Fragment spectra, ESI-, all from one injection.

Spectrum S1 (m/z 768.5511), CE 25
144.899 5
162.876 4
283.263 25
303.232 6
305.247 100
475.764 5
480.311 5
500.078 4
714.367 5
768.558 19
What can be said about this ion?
C43H79NO8P-; most likely C43H80NO8P as [M-H]-. No structure assigned. Likely class: Glycerophospholipids. (p = 0.98). Retention 11.5 min.
Peaks: m/z 303.232 C20H31O2-; m/z 305.247 C20H33O2-; m/z 768.558 C43H79NO8P- (precursor)

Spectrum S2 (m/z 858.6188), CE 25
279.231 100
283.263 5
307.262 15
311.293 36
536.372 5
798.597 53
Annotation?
Lipid: PC 18:2_20:0 (C46H88NO8P, [M+HCOO]-). Chain lengths come from the fragments; sn-positions and double-bond positions are open. Retention 11.5 min.
Peaks: m/z 279.231 C18H31O2-; m/z 283.263 C18H35O2-; m/z 307.262 C20H35O2-; m/z 311.293 C20H39O2-; m/z 798.597 C45H85NO8P- loss of C2H4O2

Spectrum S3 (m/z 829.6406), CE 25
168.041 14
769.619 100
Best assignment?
Lipid: SM 40:2;O2 (C45H89N2O6P, [M+HCOO]-). Retention 11.5 min.
Peaks: m/z 168.041 C4H11NO4P-; m/z 769.619 C44H86N2O6P- loss of C2H4O2

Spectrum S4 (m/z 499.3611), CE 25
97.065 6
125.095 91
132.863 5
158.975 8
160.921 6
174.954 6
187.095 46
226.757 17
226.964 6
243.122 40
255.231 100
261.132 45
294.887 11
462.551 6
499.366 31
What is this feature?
Composition C28H51O7-; not identified further. Likely class: Glycerolipids. (p = 1.00). Retention 11.6 min.
Peaks: m/z 97.065 C6H9O-; m/z 125.095 C8H13O-; m/z 187.095 C9H15O4-; m/z 243.122 C12H19O5-; m/z 255.231 C16H31O2-; m/z 261.132 C12H21O6-; m/z 499.366 C28H51O7- (precursor)

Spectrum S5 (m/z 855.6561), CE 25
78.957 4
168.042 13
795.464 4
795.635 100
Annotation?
SM 42:3;O2, C47H91N2O6P, [M+HCOO]-; sphingomyelin by its class-specific fragments. Retention 11.5 min.
Peaks: m/z 168.042 C4H11NO4P-; m/z 795.635 C46H88N2O6P- loss of C2H4O2

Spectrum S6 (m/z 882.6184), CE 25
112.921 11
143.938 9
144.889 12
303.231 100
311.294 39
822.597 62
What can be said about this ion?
Lipid: PC 20:0_20:4 (C48H88NO8P, [M+HCOO]-). Double-bond positions are not determined. Retention 11.5 min.
Peaks: m/z 303.231 C20H31O2-; m/z 311.294 C20H39O2-; m/z 822.597 C47H85NO8P- loss of C2H4O2

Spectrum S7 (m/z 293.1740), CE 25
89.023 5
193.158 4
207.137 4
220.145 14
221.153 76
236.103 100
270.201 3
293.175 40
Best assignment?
Composition C17H25O4-; not identified further. (p = 1.00). Retention 11.5 min.
Peaks: m/z 89.023 C3H5O3-; m/z 193.158 C13H21O-; m/z 207.137 C13H19O2- loss of C4H6O2; m/z 220.145 C14H20O2-•; m/z 221.153 C14H21O2- loss of C3H4O2; m/z 236.103 C13H16O4-•; m/z 293.175 C17H25O4- (precursor)

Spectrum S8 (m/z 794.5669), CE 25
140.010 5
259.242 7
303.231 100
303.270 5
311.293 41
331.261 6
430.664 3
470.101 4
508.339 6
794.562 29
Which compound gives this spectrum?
PE 20:0_20:4, C45H82NO8P, [M-H]-; phosphatidylethanolamine by its class-specific fragments. Retention 11.6 min.
Peaks: m/z 140.010 C2H7NO4P-; m/z 303.231 C20H31O2-; m/z 311.293 C20H39O2-; m/z 331.261 C22H35O2-; m/z 794.562 C45H81NO8P- (precursor)

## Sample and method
Organism: Mus musculus
Mass spectrometer: Thermo Q Exactive Plus Orbitrap
Method: negative mode, reversed phase C18
Time: 16 weeks
Genotype: LBP overexpression knock-in (LBP KI/KI)
Material: liver
Treatment: normal diet
This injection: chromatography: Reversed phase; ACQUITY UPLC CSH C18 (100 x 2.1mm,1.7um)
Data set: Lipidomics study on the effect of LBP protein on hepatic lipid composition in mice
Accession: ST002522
